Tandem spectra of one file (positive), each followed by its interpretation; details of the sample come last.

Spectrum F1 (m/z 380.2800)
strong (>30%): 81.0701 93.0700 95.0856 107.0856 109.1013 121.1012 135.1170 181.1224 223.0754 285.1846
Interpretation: Peaks explained: 109.1013 C8H13+, 107.0856 C8H11+, 93.0700 C7H9+. Ion C22H38NO4+, likely [M+NH4]+ of C22H34O4; structure open. (p = 0.82). It comes off at 3.8 min.

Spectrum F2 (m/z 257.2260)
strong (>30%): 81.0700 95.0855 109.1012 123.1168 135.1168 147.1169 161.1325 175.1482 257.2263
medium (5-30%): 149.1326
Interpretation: Ion formula C19H29+; adduct and structure open. (p = 1.00). It comes off at 3.8 min.

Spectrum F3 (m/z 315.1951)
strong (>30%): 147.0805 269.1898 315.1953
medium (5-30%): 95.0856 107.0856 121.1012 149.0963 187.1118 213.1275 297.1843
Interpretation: Fragments: 297.1843 C20H25O2+, 269.1898 C19H25O+, 213.1275 C15H17O+, 149.0963 C10H13O+, 147.0805 C10H11O+, 95.0856 C7H11+. Level 3: related to the [M+H-H2O]+ ion of 7-hydroxy-1,4a-dimethyl-9-oxo-7-propan-2-yl-2,3,4,4b,5,6,10,10a-octahydrophenanthrene-1-carboxylic acid, CC(C)C1(O)C=C2C(=O)CC3C(C)(C(=O)O)CCCC3(C)C2CC1, with -H2 (-2.0157 Da). That gives C20H27O3+. The link is tentative. It comes off at 3.8 min.

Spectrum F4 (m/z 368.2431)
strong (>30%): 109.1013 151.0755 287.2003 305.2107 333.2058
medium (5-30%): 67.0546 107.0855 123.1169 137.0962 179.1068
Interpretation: Ion C20H34NO5+, likely [M+NH4]+ of C20H30O5; structure open. (p = 0.98). It comes off at 3.8 min.

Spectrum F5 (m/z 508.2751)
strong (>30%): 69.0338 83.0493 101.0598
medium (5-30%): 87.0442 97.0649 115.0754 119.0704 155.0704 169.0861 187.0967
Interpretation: Ion C23H42NO11+, likely [M+NH4]+ of C23H38O11; structure open. (p = 0.96). It comes off at 3.8 min.

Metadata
Source given for the study: environmental samples
Acquired on: Q Exactive
Preparation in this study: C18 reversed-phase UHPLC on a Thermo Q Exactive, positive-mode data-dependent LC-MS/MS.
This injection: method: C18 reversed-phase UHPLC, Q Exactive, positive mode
Title: EMP 500 Metabolomics
MassIVE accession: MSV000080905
